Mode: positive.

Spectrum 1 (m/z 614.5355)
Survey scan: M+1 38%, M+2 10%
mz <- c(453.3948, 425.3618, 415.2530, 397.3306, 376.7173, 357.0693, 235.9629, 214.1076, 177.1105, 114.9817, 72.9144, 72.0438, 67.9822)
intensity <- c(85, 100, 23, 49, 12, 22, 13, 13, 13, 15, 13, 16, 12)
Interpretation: Ion C36H72NO6+, likely [M+NH4]+ of C36H68O6; structure open. Class: Glycerolipids. Confidence 0.95. RT = 21.0 min Energy setting: 23.
Peaks: 214.1076 C10H16NO4+ | 397.3306 C24H45O4+ | 425.3618 C26H49O4+ | 453.3948 C28H53O4+

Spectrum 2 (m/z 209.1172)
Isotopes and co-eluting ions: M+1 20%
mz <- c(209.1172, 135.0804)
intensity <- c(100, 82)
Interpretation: Ion formula C12H17O3+; adduct and structure open. Confidence 0.99. RT = 21.0 min Energy setting: 23.
Peaks: 135.0804 C9H11O+ (loss of C3H6O2) | 209.1172 precursor

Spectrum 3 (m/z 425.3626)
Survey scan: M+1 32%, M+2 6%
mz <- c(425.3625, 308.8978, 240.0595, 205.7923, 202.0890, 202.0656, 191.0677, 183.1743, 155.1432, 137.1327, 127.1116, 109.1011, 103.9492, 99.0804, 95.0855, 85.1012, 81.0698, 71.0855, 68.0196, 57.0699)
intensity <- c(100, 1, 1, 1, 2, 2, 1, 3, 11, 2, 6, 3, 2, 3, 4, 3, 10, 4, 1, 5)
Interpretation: Ion formula C26H49O4+; adduct and structure open. Possibly formed in the source. Confidence 1.00. RT = 21.0 min Energy setting: 23.
Peaks: 57.0699 C4H9+ | 71.0855 C5H11+ | 81.0698 C6H9+ | 85.1012 C6H13+ | 95.0855 C7H11+ | 99.0804 C6H11O+ | 109.1011 C8H13+ | 127.1116 C8H15O+ | 137.1327 C10H17+ | 155.1432 C10H19O+ | 183.1743 C12H23O+ | 425.3625 precursor

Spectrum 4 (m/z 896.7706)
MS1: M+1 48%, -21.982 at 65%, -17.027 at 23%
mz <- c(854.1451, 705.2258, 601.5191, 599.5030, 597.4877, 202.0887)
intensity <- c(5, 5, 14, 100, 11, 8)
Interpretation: Lipid: TG 54:6 (C57H98O6, [M+NH4]+). Only the total of carbons and double bonds is known. RT = 21.0 min Energy setting: 23.
Peaks: 597.4877 C39H65O4+ | 599.5030 C39H67O4+ | 601.5191 C39H69O4+

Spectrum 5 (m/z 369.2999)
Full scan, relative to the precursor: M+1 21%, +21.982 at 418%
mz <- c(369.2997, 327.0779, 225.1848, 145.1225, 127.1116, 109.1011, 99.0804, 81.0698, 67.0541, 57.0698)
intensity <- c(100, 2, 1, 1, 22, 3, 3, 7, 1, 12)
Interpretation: Ion formula C22H41O4+; adduct and structure open. Possibly formed in the source. Confidence 1.00. RT = 21.0 min Energy setting: 23.
Peaks: 57.0698 C4H9+ | 67.0541 C5H7+ | 81.0698 C6H9+ | 99.0804 C6H11O+ | 109.1011 C8H13+ | 127.1116 C8H15O+ | 145.1225 C8H17O2+ | 225.1848 C14H25O2+ | 369.2997 precursor

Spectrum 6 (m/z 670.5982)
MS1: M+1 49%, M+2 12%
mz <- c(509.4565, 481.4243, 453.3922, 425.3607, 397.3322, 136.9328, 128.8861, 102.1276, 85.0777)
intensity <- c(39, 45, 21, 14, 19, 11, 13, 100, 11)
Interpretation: Ion formula C40H80NO6+; adduct and structure open. Confidence 0.99. RT = 21.0 min Energy setting: 23.
Peaks: 397.3322 C24H45O4+ | 481.4243 C30H57O4+ | 509.4565 C32H61O4+

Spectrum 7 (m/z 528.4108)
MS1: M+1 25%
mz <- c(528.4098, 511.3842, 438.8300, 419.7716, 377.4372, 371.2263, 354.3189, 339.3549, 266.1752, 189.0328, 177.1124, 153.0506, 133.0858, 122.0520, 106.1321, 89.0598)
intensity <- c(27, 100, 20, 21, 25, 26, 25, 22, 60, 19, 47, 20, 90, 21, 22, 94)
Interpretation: Ion formula C26H58NO9+; adduct and structure open. Confidence 0.98. RT = 21.1 min Energy setting: 23.
Peaks: 89.0598 C4H9O2+ | 133.0858 C6H13O3+ | 177.1124 C8H17O4+ | 266.1752 C15H24NO3+ | 371.2263 C16H35O9+ | 511.3842 C26H55O9+ (loss of NH3) | 528.4098 precursor

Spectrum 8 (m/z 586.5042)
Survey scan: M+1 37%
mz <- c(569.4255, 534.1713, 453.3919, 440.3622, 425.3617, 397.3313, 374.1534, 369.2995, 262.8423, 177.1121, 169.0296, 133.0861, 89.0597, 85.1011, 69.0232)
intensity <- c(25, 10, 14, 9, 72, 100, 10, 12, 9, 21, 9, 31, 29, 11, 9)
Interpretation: Best ion formula, uncertain: C34H68NO6+. RT = 21.1 min Energy setting: 23.
Peaks: 85.1011 C6H13+ | 369.2995 C22H41O4+ | 397.3313 C24H45O4+ | 425.3617 C26H49O4+

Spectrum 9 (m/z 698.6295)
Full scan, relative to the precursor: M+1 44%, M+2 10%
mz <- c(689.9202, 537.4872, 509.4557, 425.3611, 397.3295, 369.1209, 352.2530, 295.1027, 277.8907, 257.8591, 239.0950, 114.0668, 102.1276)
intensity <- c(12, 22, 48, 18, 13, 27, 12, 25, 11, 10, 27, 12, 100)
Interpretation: Ion formula C42H84NO6+; adduct and structure open. Confidence 0.99. RT = 21.1 min Energy setting: 23.
Peaks: 509.4557 C32H61O4+ | 537.4872 C34H65O4+

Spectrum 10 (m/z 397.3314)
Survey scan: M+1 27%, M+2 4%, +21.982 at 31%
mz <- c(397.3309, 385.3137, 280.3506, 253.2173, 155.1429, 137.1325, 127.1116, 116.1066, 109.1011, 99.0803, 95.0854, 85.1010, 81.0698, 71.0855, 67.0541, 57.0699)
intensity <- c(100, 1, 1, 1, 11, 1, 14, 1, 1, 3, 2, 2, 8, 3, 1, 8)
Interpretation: Ion formula C24H45O4+; adduct and structure open. Possibly formed in the source. Confidence 0.99. RT = 21.1 min Energy setting: 23.
Peaks: 57.0699 C4H9+ | 67.0541 C5H7+ | 71.0855 C5H11+ | 81.0698 C6H9+ | 85.1010 C6H13+ | 95.0854 C7H11+ | 99.0803 C6H11O+ | 109.1011 C8H13+ | 127.1116 C8H15O+ | 137.1325 C10H17+ | 155.1429 C10H19O+ | 397.3309 precursor

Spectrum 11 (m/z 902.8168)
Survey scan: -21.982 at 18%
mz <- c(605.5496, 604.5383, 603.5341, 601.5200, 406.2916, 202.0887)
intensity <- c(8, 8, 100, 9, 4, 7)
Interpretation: Lipid: TG 54:3 (C57H104O6, [M+NH4]+). Only the total of carbons and double bonds is known. RT = 21.1 min Energy setting: 23.
Peaks: 601.5200 C39H69O4+ | 603.5341 C39H71O4+ | 605.5496 C39H73O4+

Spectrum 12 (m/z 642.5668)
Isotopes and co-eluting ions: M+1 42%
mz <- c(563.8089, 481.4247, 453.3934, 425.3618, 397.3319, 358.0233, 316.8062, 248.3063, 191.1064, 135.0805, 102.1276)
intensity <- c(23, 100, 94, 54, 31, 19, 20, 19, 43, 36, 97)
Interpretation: Ion formula C38H76NO6+; adduct and structure open. Confidence 1.00. RT = 21.1 min Energy setting: 23.
Peaks: 135.0805 C9H11O+ | 191.1064 C12H15O2+ | 397.3319 C24H45O4+ | 425.3618 C26H49O4+ | 453.3934 C28H53O4+ | 481.4247 C30H57O4+

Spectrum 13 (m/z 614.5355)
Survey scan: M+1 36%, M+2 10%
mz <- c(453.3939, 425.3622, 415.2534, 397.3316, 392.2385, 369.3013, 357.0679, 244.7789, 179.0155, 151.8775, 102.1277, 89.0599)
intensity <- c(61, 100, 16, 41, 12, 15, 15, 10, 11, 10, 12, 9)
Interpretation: Ion C36H72NO6+, likely [M+NH4]+ of C36H68O6; structure open. Class: Glycerolipids. Confidence 0.97. RT = 21.1 min Energy setting: 23.
Peaks: 397.3316 C24H45O4+ | 425.3622 C26H49O4+ | 453.3939 C28H53O4+

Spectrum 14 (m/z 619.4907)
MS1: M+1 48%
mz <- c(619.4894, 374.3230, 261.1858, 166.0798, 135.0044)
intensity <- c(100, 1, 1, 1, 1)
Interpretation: Best ion formula, uncertain: C36H68NaO6+. RT = 21.1 min Energy setting: 23.
Peaks: 135.0044 C5H4NaO3+ | 261.1858 C17H25O2+ | 619.4894 precursor

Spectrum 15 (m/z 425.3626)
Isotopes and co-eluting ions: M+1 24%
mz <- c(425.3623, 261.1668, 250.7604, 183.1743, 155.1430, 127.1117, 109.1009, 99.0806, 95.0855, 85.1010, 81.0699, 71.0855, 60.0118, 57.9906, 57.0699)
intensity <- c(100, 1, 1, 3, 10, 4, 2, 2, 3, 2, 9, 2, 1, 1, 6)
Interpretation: Ion formula C26H49O4+; adduct and structure open. Possibly formed in the source. Confidence 1.00. RT = 21.2 min Energy setting: 23.
Peaks: 57.0699 C4H9+ | 71.0855 C5H11+ | 81.0699 C6H9+ | 85.1010 C6H13+ | 95.0855 C7H11+ | 99.0806 C6H11O+ | 109.1009 C8H13+ | 127.1117 C8H15O+ | 155.1430 C10H19O+ | 183.1743 C12H23O+ | 425.3623 precursor

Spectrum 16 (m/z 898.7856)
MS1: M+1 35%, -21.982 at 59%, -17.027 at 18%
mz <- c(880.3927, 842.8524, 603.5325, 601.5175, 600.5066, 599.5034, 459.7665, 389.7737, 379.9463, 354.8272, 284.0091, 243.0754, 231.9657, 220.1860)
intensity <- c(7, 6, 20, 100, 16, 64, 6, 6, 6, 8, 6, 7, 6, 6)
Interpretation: Lipid: TG 54:5 (C57H100O6, [M+NH4]+). Only the total of carbons and double bonds is known. RT = 21.2 min Energy setting: 23.
Peaks: 599.5034 C39H67O4+ | 601.5175 C39H69O4+

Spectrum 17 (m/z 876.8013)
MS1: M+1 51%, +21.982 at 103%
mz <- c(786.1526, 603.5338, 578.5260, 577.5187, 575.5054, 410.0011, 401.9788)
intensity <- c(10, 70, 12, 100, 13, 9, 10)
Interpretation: Level 3: TG 52:2 | C55H102O6 | [M+NH4]+. RT = 21.2 min Energy setting: 23.
Peaks: 577.5187 C37H69O4+ | 603.5338 C39H71O4+

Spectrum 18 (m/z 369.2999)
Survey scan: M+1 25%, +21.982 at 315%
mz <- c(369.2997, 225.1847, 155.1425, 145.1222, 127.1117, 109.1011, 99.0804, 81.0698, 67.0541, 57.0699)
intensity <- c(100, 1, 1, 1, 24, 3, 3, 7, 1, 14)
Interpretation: Ion formula C22H41O4+; adduct and structure open. Confidence 1.00. RT = 21.2 min Energy setting: 23.
Peaks: 57.0699 C4H9+ | 67.0541 C5H7+ | 81.0698 C6H9+ | 99.0804 C6H11O+ | 109.1011 C8H13+ | 127.1117 C8H15O+ | 145.1222 C8H17O2+ | 155.1425 C10H19O+ | 225.1847 C14H25O2+ | 369.2997 precursor

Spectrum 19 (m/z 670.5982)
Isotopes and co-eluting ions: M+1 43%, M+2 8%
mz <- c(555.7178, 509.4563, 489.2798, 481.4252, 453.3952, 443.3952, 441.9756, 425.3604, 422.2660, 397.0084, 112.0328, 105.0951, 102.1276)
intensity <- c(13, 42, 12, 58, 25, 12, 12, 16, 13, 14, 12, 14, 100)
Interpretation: Ion formula C40H80NO6+; adduct and structure open. Confidence 0.99. RT = 21.2 min Energy setting: 23.
Peaks: 481.4252 C30H57O4+ | 509.4563 C32H61O4+

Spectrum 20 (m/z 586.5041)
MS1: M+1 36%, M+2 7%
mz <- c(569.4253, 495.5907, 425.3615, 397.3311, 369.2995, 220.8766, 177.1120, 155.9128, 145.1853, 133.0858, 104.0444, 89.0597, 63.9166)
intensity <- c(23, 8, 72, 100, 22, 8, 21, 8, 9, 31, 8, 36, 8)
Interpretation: Best ion formula, uncertain: C34H68NO6+. RT = 21.2 min Energy setting: 23.
Peaks: 369.2995 C22H41O4+ | 397.3311 C24H45O4+ | 425.3615 C26H49O4+

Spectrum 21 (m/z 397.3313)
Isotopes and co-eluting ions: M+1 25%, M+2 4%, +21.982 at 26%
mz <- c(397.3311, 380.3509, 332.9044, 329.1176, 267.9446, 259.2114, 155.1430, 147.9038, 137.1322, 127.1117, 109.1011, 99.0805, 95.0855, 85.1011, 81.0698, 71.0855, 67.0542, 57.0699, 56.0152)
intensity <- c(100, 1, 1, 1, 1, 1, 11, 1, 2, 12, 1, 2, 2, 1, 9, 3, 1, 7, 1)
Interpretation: Ion formula C24H45O4+; adduct and structure open. Possibly formed in the source. Confidence 0.99. RT = 21.3 min Energy setting: 23.
Peaks: 57.0699 C4H9+ | 67.0542 C5H7+ | 71.0855 C5H11+ | 81.0698 C6H9+ | 85.1011 C6H13+ | 95.0855 C7H11+ | 99.0805 C6H11O+ | 109.1011 C8H13+ | 127.1117 C8H15O+ | 137.1322 C10H17+ | 155.1430 C10H19O+ | 397.3311 precursor

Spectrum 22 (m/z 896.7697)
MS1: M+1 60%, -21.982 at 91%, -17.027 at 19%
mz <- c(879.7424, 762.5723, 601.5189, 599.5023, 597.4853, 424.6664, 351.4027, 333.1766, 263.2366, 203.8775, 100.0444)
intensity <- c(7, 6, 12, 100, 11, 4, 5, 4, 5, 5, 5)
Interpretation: triacylglycerol; TG 54:6; C57H98O6; [M+NH4]+. Only the total of carbons and double bonds is known. RT = 21.3 min Energy setting: 23.
Peaks: 263.2366 C18H31O+ | 599.5023 C39H67O4+ | 601.5189 C39H69O4+ | 879.7424 C57H99O6+ (loss of NH3)

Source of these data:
Sample origin: Homo sapiens
Instrument: Thermo Orbitrap Exploris 240
Preparation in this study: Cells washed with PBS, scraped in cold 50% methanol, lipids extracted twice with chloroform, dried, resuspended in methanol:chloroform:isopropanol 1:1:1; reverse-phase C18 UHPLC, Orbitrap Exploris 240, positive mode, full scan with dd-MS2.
Strain: HFF-hTERT fibroblasts
Material: cultured fibroblast cells
Time: 48 hours post infection
Treatment: mock infection
Sample: infection status: Uninfected
Project: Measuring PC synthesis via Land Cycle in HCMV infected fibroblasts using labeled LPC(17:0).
